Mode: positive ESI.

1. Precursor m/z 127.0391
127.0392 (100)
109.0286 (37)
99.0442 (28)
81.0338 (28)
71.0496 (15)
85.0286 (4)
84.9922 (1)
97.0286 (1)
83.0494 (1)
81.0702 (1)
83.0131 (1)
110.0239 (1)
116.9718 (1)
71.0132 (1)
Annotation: Composition C6H7O3+; not identified further. Observed at 428 s.
Peak assignments: 71.0496 C4H7O+; 81.0338 C5H5O+; 84.9922 C3HO3+; 85.0286 C4H5O2+; 99.0442 C5H7O2+; 109.0286 C6H5O2+; 127.0392 C6H7O3+ precursor

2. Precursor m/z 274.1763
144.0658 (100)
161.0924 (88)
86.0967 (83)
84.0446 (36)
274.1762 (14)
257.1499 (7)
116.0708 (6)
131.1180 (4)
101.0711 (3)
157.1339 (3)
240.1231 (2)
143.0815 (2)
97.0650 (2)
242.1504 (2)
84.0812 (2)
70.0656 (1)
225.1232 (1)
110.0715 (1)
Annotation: Likely formula C12H23N3O4 ([M+H]+, ion C12H24N3O4+). Likely class: Carboxylic acids and derivatives. Observed at 432 s.
Possible structures for C12H23N3O4 [M+H]+ (probability): COC(=O)C(CCC(N)=O)NC(=O)C(N)CC(C)C (in silico): 0.13; CCC(C)C(N)C(=O)NC(CCC(N)=O)C(=O)OC (in silico): 0.05; something else: 0.82
Peak assignments: 84.0446 C4H6NO+; 86.0967 C5H12N+; 116.0708 C5H10NO2+; 131.1180 C6H15N2O+; 144.0658 C6H10NO3+; 161.0924 C6H13N2O3+; 257.1499 C12H21N2O4+; 274.1762 C12H24N3O4+ precursor

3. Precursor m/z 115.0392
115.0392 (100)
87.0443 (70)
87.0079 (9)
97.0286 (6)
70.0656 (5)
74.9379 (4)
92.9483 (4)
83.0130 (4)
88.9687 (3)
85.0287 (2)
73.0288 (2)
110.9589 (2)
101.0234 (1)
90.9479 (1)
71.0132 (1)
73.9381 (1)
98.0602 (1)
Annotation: Composition C5H7O3+; not identified further. Observed at 430 s.
Peak assignments: 83.0130 C4H3O2+; 87.0079 C3H3O3+; 87.0443 C4H7O2+; 97.0286 C5H5O2+; 115.0392 C5H7O3+ precursor

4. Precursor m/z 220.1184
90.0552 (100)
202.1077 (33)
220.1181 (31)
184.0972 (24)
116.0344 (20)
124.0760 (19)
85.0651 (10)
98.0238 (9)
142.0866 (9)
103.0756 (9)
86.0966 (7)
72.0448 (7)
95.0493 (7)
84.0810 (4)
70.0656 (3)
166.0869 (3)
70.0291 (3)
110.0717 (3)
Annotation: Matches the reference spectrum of pantothenic acid. Formula C9H17NO5, ion [M+H]+, structure CC(C)(CO)C(O)C(=O)NCCC(=O)O. Observed at 439 s.
Peak assignments: 70.0291 C3H4NO+; 72.0448 C3H6NO+; 85.0651 C5H9O+; 86.0966 C5H12N+; 90.0552 C3H8NO2+; 95.0493 C6H7O+; 98.0238 C4H4NO2+; 103.0756 C5H11O2+; 116.0344 C4H6NO3+; 124.0760 C7H10NO+; 142.0866 C7H12NO2+; 166.0869 C9H12NO2+; 184.0972 C9H14NO3+; 202.1077 C9H16NO4+; 220.1181 C9H18NO5+ precursor

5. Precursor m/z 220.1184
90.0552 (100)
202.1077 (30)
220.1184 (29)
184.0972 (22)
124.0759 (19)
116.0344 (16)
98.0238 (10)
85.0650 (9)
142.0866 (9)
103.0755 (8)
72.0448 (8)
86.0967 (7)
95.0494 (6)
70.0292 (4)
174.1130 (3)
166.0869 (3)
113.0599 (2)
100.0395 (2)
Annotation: Putatively pantothenic acid (C9H17NO5, [M+H]+): CC(C)(CO)C(O)C(=O)NCCC(=O)O. Observed at 448 s.
Peak assignments: 70.0292 C3H4NO+; 72.0448 C3H6NO+; 85.0650 C5H9O+; 86.0967 C5H12N+; 90.0552 C3H8NO2+; 95.0494 C6H7O+; 98.0238 C4H4NO2+; 100.0395 C4H6NO2+; 103.0755 C5H11O2+; 113.0599 C6H9O2+; 116.0344 C4H6NO3+; 124.0759 C7H10NO+; 142.0866 C7H12NO2+; 166.0869 C9H12NO2+; 174.1130 C8H16NO3+; 184.0972 C9H14NO3+; 202.1077 C9H16NO4+; 220.1184 C9H18NO5+ precursor

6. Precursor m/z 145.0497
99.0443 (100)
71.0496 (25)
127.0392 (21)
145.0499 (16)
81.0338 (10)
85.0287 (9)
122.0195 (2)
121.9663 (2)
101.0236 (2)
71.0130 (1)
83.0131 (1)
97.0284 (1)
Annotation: Composition C6H9O4+; not identified further. Observed at 428 s.
Peak assignments: 71.0496 C4H7O+; 81.0338 C5H5O+; 85.0287 C4H5O2+; 99.0443 C5H7O2+; 127.0392 C6H7O3+; 145.0499 C6H9O4+ precursor

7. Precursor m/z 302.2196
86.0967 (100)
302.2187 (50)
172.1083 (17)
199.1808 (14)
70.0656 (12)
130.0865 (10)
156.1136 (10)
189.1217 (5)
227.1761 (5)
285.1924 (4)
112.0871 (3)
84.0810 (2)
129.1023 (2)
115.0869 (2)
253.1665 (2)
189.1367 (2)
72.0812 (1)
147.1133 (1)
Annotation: Best formula C13H27N5O3 as [M+H]+; not identified further. Observed at 448 s.
Peak assignments: 70.0656 C4H8N+; 86.0967 C5H12N+; 130.0865 C6H12NO2+; 156.1136 C7H14N3O+; 172.1083 C7H14N3O2+; 199.1808 C11H23N2O+; 227.1761 C12H23N2O2+; 302.2187 C13H28N5O3+ precursor

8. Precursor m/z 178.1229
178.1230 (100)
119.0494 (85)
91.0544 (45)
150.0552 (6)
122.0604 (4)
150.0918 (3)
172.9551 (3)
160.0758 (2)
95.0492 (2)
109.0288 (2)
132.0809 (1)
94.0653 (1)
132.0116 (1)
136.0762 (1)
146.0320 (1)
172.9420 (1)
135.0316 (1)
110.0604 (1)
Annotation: Composition C11H16NO+; not identified further. Observed at 429 s.
Peak assignments: 91.0544 C7H7+; 119.0494 C8H7O+; 122.0604 C7H8NO+; 178.1230 C11H16NO+ precursor

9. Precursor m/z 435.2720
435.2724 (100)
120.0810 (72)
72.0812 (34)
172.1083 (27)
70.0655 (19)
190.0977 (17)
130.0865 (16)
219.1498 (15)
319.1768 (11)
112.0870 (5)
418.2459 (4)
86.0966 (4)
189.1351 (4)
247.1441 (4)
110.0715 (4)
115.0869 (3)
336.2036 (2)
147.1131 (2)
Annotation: Likely formula C21H34N6O4 ([M+H]+, ion C21H35N6O4+). Observed at 451 s.
Possible structures for C21H34N6O4 [M+H]+ (probability): COC(=O)C(CCCNC(=N)N)NC(=O)C(Cc1ccccc1)NC(=O)C(N)C(C)C (in silico): 0.12; something else: 0.88
Peak assignments: 70.0655 C4H8N+; 72.0812 C4H10N+; 86.0966 C5H12N+; 110.0715 C5H8N3+; 112.0870 C5H10N3+; 115.0869 C5H11N2O+; 120.0810 C8H10N+; 130.0865 C6H12NO2+; 172.1083 C7H14N3O2+; 189.1351 C7H17N4O2+; 190.0977 C10H12N3O+; 219.1498 C13H19N2O+; 247.1441 C14H19N2O2+; 319.1768 C16H23N4O3+; 418.2459 C21H32N5O4+; 435.2724 C21H35N6O4+ precursor

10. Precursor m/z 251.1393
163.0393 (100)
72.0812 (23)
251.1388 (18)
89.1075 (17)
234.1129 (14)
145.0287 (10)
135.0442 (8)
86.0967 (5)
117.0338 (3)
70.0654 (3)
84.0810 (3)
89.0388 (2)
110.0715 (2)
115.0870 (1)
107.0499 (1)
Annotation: [M+H]+, C13H18N2O3, NCCCCNC(=O)C=Cc1ccc(O)c(O)c1, Caffeoyl putrescin [level 2]. Observed at 443 s.
Peak assignments: 70.0654 C4H8N+; 72.0812 C4H10N+; 89.0388 C7H5+; 89.1075 C4H13N2+; 107.0499 C7H7O+; 115.0870 C5H11N2O+; 117.0338 C8H5O+; 135.0442 C8H7O2+; 163.0393 C9H7O3+ caffeoyl acylium; 234.1129 C13H16NO3+; 251.1388 C13H19N2O3+ precursor

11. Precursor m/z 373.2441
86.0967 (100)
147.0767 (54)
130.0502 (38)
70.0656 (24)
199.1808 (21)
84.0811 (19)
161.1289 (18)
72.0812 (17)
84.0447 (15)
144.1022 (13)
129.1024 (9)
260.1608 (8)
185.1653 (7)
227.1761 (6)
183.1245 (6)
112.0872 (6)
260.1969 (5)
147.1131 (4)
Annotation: Likely formula C17H32N4O5 ([M+H]+, ion C17H33N4O5+). Observed at 445 s.
Peak assignments: 70.0656 C4H8N+; 72.0812 C4H10N+; 84.0447 C4H6NO+; 84.0811 C5H10N+; 86.0967 C5H12N+; 112.0872 C5H10N3+; 129.1024 C6H13N2O+; 130.0502 C5H8NO3+; 144.1022 C7H14NO2+; 147.0767 C5H11N2O3+; 147.1131 C6H15N2O2+; 161.1289 C7H17N2O2+; 183.1245 C8H15N4O+; 185.1653 C10H21N2O+; 199.1808 C11H23N2O+; 227.1761 C12H23N2O2+; 260.1608 C11H22N3O4+; 260.1969 C12H26N3O3+

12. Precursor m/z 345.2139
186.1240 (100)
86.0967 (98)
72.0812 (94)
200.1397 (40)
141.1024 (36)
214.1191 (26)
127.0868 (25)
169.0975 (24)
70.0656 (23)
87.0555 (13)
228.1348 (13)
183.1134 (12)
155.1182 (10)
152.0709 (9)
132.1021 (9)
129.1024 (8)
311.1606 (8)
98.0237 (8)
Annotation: Likely formula C15H28N4O5 ([M+H]+, ion C15H29N4O5+). Observed at 462 s.
Possible structures for C15H28N4O5 [M+H]+ (probability): Asn-Val-Ile, CCC(C)C(NC(=O)C(NC(=O)C(N)CC(N)=O)C(C)C)C(=O)O: 0.11; Asn-Val-Leu, CC(C)CC(NC(=O)C(NC(=O)C(N)CC(N)=O)C(C)C)C(=O)O: 0.05; something else: 0.84
Peak assignments: 70.0656 C4H8N+; 72.0812 C4H10N+; 86.0967 C5H12N+; 87.0555 C3H7N2O+; 98.0237 C4H4NO2+; 127.0868 C6H11N2O+; 129.1024 C6H13N2O+; 132.1021 C6H14NO2+; 141.1024 C7H13N2O+; 152.0709 C8H10NO2+; 155.1182 C8H15N2O+; 169.0975 C8H13N2O2+; 183.1134 C9H15N2O2+; 186.1240 C8H16N3O2+; 200.1397 C9H18N3O2+; 214.1191 C9H16N3O3+; 228.1348 C10H18N3O3+

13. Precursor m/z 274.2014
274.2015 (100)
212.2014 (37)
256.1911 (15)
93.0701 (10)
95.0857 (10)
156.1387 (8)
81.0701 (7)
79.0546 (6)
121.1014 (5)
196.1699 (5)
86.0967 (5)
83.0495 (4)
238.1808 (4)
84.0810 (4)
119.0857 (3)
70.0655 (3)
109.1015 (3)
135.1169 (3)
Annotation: Composition C14H28NO4+; not identified further. Observed at 454 s.
Peak assignments: 70.0655 C4H8N+; 79.0546 C6H7+; 81.0701 C6H9+; 83.0495 C5H7O+; 84.0810 C5H10N+; 86.0967 C5H12N+; 93.0701 C7H9+; 95.0857 C7H11+; 109.1015 C8H13+; 119.0857 C9H11+; 121.1014 C9H13+; 135.1169 C10H15+; 156.1387 C9H18NO+; 196.1699 C12H22NO+; 212.2014 C13H26NO+; 238.1808 C14H24NO2+; 256.1911 C14H26NO3+; 274.2015 C14H28NO4+ precursor

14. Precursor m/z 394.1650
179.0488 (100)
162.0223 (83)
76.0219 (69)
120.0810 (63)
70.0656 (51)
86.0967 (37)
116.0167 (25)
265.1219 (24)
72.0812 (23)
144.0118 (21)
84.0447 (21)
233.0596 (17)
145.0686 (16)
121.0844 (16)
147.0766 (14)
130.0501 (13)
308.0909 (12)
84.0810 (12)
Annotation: Likely formula C15H27N3O7S ([M+H]+, ion C15H28N3O7S+). Observed at 459 s.
Possible structures for C15H27N3O7S [M+H]+ (probability): CC(C)(CCO)SCC(NC(=O)CCC(N)C(=O)O)C(=O)NCC(=O)O: 0.14; something else: 0.86
Peak assignments: 70.0656 C4H8N+; 72.0812 C4H10N+; 76.0219 C2H6NS+; 84.0447 C4H6NO+; 84.0810 C5H10N+; 86.0967 C5H12N+; 116.0167 C4H6NOS+; 120.0810 C8H10N+; 130.0501 C5H8NO3+; 144.0118 C5H6NO2S+; 145.0686 C7H13OS+; 147.0766 C5H11N2O3+; 162.0223 C5H8NO3S+; 233.0596 C8H13N2O4S+; 265.1219 C10H21N2O4S+; 308.0909 C10H18N3O6S+

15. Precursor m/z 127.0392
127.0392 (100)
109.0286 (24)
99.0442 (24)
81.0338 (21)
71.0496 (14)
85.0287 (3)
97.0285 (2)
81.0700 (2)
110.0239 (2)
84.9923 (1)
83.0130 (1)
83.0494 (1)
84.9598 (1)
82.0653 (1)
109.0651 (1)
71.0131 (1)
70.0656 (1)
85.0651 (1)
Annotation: Composition C6H7O3+; not identified further. May be an in-source fragment. Observed at 447 s.
Peak assignments: 71.0496 C4H7O+; 81.0338 C5H5O+; 83.0130 C4H3O2+; 84.9923 C3HO3+; 85.0287 C4H5O2+; 97.0285 C5H5O2+; 99.0442 C5H7O2+; 109.0286 C6H5O2+; 127.0392 C6H7O3+ precursor

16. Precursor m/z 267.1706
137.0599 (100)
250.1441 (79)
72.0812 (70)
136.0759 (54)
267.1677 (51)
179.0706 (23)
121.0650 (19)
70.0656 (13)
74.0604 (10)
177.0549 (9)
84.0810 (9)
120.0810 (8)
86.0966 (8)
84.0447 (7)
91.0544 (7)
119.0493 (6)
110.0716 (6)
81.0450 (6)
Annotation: Not annotated. Observed at 433 s.

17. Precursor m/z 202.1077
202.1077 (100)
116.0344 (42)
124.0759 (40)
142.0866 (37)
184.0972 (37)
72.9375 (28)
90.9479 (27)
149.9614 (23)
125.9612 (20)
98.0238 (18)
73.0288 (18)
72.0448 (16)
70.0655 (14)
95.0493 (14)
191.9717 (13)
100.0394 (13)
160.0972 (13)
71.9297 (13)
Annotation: Composition C9H16NO4+; not identified further. Observed at 431 s.
Possible structures for C9H17NO5 [M+H-H2O]+ (probability): pantothenic acid, CC(C)(CO)C(O)C(=O)NCCC(=O)O: 0.18; something else: 0.82
Peak assignments: 70.0655 C4H8N+; 72.0448 C3H6NO+; 73.0288 C3H5O2+; 95.0493 C6H7O+; 98.0238 C4H4NO2+; 100.0394 C4H6NO2+; 116.0344 C4H6NO3+; 124.0759 C7H10NO+; 142.0866 C7H12NO2+; 160.0972 C7H14NO3+; 184.0972 C9H14NO3+; 202.1077 C9H16NO4+ precursor

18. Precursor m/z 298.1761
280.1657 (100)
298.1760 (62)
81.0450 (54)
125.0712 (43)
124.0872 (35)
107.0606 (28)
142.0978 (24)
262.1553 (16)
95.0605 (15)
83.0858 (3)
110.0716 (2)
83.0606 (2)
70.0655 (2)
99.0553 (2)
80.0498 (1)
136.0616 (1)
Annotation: Likely formula C14H23N3O4 ([M+H]+, ion C14H24N3O4+). Observed at 431 s.
Possible structures for C14H23N3O4 [M+H]+ (probability): O=C(O)CCCCCCC(=O)NC(CO)Cc1cnc[nH]1 (in silico): 0.17; something else: 0.83
Peak assignments: 81.0450 C4H5N2+; 95.0605 C5H7N2+; 107.0606 C6H7N2+; 124.0872 C6H10N3+; 125.0712 C6H9N2O+; 142.0978 C6H12N3O+; 262.1553 C14H20N3O2+; 280.1657 C14H22N3O3+; 298.1760 C14H24N3O4+ precursor

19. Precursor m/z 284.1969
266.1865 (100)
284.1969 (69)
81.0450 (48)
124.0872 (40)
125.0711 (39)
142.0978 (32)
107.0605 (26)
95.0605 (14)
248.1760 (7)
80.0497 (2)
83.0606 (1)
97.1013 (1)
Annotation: Composition C14H26N3O3+; not identified further. Observed at 437 s.
Peak assignments: 81.0450 C4H5N2+; 95.0605 C5H7N2+; 107.0605 C6H7N2+; 124.0872 C6H10N3+; 125.0711 C6H9N2O+; 142.0978 C6H12N3O+; 248.1760 C14H22N3O+; 266.1865 C14H24N3O2+; 284.1969 C14H26N3O3+ precursor

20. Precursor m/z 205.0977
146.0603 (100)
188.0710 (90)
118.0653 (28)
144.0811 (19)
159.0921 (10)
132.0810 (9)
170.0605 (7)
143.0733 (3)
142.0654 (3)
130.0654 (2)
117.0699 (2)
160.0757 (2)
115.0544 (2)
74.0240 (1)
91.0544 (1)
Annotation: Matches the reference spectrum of Tryptophan. Formula C11H12N2O2, ion [M+H]+, structure NC(Cc1c[nH]c2ccccc12)C(=O)O. The spectrum does not separate it from O=C(O)CNCc1c[nH]c2ccccc12. Observed at 456 s.
Peak assignments: 74.0240 C2H4NO2+; 91.0544 C7H7+; 115.0544 C9H7+; 117.0699 C9H9+; 118.0653 C8H8N+; 130.0654 C9H8N+; 132.0810 C9H10N+; 142.0654 C10H8N+; 144.0811 C10H10N+; 146.0603 C9H8NO+; 159.0921 C10H11N2+; 160.0757 C10H10NO+; 170.0605 C11H8NO+; 188.0710 C11H10NO2+

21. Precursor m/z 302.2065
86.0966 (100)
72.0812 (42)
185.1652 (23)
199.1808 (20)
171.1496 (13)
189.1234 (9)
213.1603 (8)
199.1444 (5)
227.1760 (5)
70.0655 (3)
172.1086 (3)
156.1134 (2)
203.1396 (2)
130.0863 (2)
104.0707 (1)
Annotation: Likely formula C14H27N3O4 ([M+H]+, ion C14H28N3O4+). Likely class: Polypeptides. Observed at 452 s.
Peak assignments: 72.0812 C4H10N+; 86.0966 C5H12N+; 171.1496 C9H19N2O+; 185.1652 C10H21N2O+; 189.1234 C8H17N2O3+; 199.1444 C10H19N2O2+; 199.1808 C11H23N2O+; 213.1603 C11H21N2O2+; 227.1760 C12H23N2O2+

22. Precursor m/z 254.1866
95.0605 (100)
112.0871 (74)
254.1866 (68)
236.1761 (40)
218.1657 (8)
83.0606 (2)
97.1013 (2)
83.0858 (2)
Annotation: Composition C13H24N3O2+; not identified further. Observed at 448 s.
Peak assignments: 95.0605 C5H7N2+; 112.0871 C5H10N3+; 218.1657 C13H20N3+; 236.1761 C13H22N3O+; 254.1866 C13H24N3O2+ precursor

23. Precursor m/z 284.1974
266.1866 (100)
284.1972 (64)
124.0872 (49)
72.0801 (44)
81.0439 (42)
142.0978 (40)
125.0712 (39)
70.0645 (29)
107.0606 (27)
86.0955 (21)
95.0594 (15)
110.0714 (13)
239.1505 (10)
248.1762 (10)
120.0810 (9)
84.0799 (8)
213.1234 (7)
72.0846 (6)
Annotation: Likely formula C14H25N3O3 ([M+H]+, ion C14H26N3O3+). Observed at 446 s.
Possible structures for C14H25N3O3 [M+H]+ (probability): CCCCCC(O)CC(=O)NC(CO)Cc1cnc[nH]1 (in silico): 0.07; CCC(O)CCCCC(=O)NC(CO)Cc1cnc[nH]1 (in silico): 0.03; O=C(CCCCCCCO)NC(CO)Cc1cnc[nH]1 (in silico): 0.03; something else: 0.87
Peak assignments: 70.0645 C4H8N+; 72.0801 C4H10N+; 81.0439 C4H5N2+; 84.0799 C5H10N+; 107.0606 C6H7N2+; 110.0714 C5H8N3+; 120.0810 C8H10N+; 124.0872 C6H10N3+; 125.0712 C6H9N2O+; 142.0978 C6H12N3O+; 213.1234 C10H17N2O3+; 248.1762 C14H22N3O+; 266.1866 C14H24N3O2+; 284.1972 C14H26N3O3+ precursor

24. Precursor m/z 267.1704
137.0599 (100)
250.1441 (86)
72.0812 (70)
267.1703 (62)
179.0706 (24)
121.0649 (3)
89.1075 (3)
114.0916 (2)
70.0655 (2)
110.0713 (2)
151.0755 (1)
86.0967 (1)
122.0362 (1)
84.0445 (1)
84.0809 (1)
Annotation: Likely formula C14H22N2O3 ([M+H]+, ion C14H23N2O3+). Likely class: Phenols. Observed at 442 s.
Possible structures for C14H22N2O3 [M+H]+ (probability): COc1cc(CCC(=O)NCCCCN)ccc1O: 0.59; something else: 0.41
Peak assignments: 72.0812 C4H10N+; 137.0599 C8H9O2+; 179.0706 C10H11O3+; 250.1441 C14H20NO3+; 267.1703 C14H23N2O3+ precursor

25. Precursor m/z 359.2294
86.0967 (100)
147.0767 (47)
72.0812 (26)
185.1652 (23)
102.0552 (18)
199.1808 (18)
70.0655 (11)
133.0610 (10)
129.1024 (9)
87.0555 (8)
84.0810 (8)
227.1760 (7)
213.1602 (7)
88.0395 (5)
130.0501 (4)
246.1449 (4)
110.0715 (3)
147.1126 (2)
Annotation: Likely formula C16H30N4O5 ([M+H]+, ion C16H31N4O5+). Observed at 447 s.
Peak assignments: 70.0655 C4H8N+; 72.0812 C4H10N+; 84.0810 C5H10N+; 86.0967 C5H12N+; 87.0555 C3H7N2O+; 88.0395 C3H6NO2+; 102.0552 C4H8NO2+; 129.1024 C6H13N2O+; 133.0610 C4H9N2O3+; 147.0767 C5H11N2O3+; 185.1652 C10H21N2O+; 199.1808 C11H23N2O+; 213.1602 C11H21N2O2+; 227.1760 C12H23N2O2+

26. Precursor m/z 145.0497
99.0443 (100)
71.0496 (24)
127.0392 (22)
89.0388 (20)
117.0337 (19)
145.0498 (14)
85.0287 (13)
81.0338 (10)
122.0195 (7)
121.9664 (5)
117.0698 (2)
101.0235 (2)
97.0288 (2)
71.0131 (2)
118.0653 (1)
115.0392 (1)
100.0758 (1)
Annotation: Composition C6H9O4+; not identified further. Observed at 460 s.
Peak assignments: 71.0496 C4H7O+; 81.0338 C5H5O+; 85.0287 C4H5O2+; 99.0443 C5H7O2+; 127.0392 C6H7O3+; 145.0498 C6H9O4+ precursor

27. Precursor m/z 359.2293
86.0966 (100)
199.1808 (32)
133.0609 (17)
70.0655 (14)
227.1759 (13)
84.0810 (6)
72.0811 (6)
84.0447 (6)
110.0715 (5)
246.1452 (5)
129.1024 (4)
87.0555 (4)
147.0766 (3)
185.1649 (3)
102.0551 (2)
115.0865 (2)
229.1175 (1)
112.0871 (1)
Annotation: Likely formula C16H30N4O5 ([M+H]+, ion C16H31N4O5+). Observed at 434 s.
Peak assignments: 70.0655 C4H8N+; 72.0811 C4H10N+; 84.0447 C4H6NO+; 84.0810 C5H10N+; 86.0966 C5H12N+; 110.0715 C5H8N3+; 129.1024 C6H13N2O+; 133.0609 C4H9N2O3+; 199.1808 C11H23N2O+; 227.1759 C12H23N2O2+; 246.1452 C10H20N3O4+

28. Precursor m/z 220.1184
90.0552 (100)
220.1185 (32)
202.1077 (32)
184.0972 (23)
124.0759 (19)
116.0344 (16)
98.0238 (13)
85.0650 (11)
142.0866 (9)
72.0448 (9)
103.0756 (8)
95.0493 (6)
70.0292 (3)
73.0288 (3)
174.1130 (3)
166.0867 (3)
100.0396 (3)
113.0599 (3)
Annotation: C9H17NO5, seen as [M+H]+. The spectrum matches pantothenic acid, CC(C)(CO)C(O)C(=O)NCCC(=O)O (MSI level 2). Observed at 428 s.
Peak assignments: 70.0292 C3H4NO+; 72.0448 C3H6NO+; 73.0288 C3H5O2+; 85.0650 C5H9O+; 90.0552 C3H8NO2+; 95.0493 C6H7O+; 98.0238 C4H4NO2+; 100.0396 C4H6NO2+; 103.0756 C5H11O2+; 113.0599 C6H9O2+; 116.0344 C4H6NO3+; 124.0759 C7H10NO+; 142.0866 C7H12NO2+; 166.0867 C9H12NO2+; 174.1130 C8H16NO3+; 184.0972 C9H14NO3+; 202.1077 C9H16NO4+; 220.1185 C9H18NO5+ precursor

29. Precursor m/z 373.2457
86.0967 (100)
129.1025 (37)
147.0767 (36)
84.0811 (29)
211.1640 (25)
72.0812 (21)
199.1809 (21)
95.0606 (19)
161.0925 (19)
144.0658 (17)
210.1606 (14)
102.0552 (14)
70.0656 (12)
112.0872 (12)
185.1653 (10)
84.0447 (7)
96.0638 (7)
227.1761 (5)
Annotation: Likely formula C17H32N4O5 ([M+H]+, ion C17H33N4O5+). Observed at 458 s.
Peak assignments: 70.0656 C4H8N+; 72.0812 C4H10N+; 84.0447 C4H6NO+; 84.0811 C5H10N+; 86.0967 C5H12N+; 95.0606 C5H7N2+; 102.0552 C4H8NO2+; 112.0872 C5H10N3+; 129.1025 C6H13N2O+; 144.0658 C6H10NO3+; 147.0767 C5H11N2O3+; 161.0925 C6H13N2O3+; 185.1653 C10H21N2O+; 199.1809 C11H23N2O+; 210.1606 C11H20N3O+; 227.1761 C12H23N2O2+

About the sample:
Source: Solanum lycopersicum
Acquired on: Q Exactive
Extract: methanol-water (1:1)
Method: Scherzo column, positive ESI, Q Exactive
Material: Locular Tissue
Dataset: Tomato Endophyte Positive Mode
Keywords: Tomato, Endophyte
